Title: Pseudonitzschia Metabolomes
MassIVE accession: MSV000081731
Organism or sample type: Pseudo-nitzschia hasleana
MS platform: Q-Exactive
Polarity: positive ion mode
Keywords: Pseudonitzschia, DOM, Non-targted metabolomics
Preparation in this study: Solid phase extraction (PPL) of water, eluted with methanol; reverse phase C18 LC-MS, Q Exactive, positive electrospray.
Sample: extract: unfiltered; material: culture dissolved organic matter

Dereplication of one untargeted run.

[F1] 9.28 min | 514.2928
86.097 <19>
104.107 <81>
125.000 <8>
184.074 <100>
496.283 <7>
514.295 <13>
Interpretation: Lipid: LPC 18:5 (C26H44NO7P, [M+H]+).

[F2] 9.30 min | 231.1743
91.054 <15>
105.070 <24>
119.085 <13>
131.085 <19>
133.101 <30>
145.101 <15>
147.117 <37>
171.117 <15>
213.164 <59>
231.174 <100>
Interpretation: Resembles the [M+H-2H2O]+ spectrum of 5-hydroxyculmorin (CC1(C)C(O)CCC2(C)C3C(O)CC2(C)C(O)C31, m/z 219.1743); the precursor differs by +C. Ion formula C16H23O+. The formula is firmer than the structure.

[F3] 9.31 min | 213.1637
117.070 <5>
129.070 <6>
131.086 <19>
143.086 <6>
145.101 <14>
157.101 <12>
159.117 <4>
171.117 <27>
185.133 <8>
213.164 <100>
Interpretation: The ion is C16H21+.

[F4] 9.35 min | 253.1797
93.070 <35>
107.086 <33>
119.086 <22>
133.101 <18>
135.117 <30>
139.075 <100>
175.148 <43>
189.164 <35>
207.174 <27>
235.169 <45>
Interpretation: Peaks explained: 235.169 C15H23O2+, 189.164 C14H21+, 175.148 C13H19+, 139.075 C8H11O2+. Ion C15H25O3+, likely [M+H]+ of C15H24O3; structure open.

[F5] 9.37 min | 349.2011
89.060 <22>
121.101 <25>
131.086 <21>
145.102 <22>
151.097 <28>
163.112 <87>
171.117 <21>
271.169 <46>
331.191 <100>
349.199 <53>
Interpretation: The ion is C20H29O5+.

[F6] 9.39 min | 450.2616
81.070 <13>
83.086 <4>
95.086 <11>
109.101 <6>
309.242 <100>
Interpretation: Main product ions: 309.242 C19H33O3+, 109.101 C8H13+, 95.086 C7H11+, 83.086 C6H11+, 81.070 C6H9+. Lipid: LPE 16:2 (C21H40NO7P, [M+H]+).

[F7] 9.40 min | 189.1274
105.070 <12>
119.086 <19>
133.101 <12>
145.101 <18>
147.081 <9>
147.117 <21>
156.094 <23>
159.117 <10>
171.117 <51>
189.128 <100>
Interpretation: The ion is C13H17O+.

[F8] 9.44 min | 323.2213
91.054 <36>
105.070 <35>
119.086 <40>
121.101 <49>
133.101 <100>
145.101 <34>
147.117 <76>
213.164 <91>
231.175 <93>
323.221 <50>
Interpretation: The ion is C19H31O4+.

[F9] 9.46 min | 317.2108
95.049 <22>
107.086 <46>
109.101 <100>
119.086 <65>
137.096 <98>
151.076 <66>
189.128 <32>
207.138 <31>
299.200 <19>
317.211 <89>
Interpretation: Fragments: 151.076 C9H11O2+, 137.096 C9H13O+, 109.101 C8H13+. Ion C20H29O3+, likely [M+H]+ of C20H28O3; structure open.
Ranked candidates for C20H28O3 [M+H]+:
hydroxyretinoate, CC(C=CC1=C(C)C(O)CCC1(C)C)=CC=CC(C)=CC(=O)O (0.16)
CC(C=CC1=C(C)C(=O)C(O)CC1(C)C)=CC=CC(C)=CCO (0.07)
CC(C=CC=C(C)C=CC(=O)C1(C)CC(O)CC1(C)C)=CC=O (0.05)
CC(C=CC=C(C)C=CC12OC1(C)CC(O)CC2(C)C)=CC=O (in silico) (0.03)
not listed (0.69)

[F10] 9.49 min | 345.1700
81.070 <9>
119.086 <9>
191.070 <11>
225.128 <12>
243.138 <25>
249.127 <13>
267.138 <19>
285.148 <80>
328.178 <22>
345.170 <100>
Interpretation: The ion is C20H25O5+.

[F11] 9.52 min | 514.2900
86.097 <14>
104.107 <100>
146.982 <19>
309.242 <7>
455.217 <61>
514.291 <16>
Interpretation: Assigned ions: 455.217 C21H37NaO7P+, 146.982 C2H5NaO4P+, 104.107 C5H14NO+. Lipid LPC 16:2 (C24H46NO7P, [M+Na]+); chains and positions are not fixed.

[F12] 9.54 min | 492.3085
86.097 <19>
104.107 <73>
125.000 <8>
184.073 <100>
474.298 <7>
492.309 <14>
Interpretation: Main product ions: 474.298 C24H45NO6P+, 184.073 C5H15NO4P+, 125.000 C2H6O4P+, 104.107 C5H14NO+, 86.097 C5H12N+. lysophosphatidylcholine; LPC 16:2; C24H46NO7P; [M+H]+.
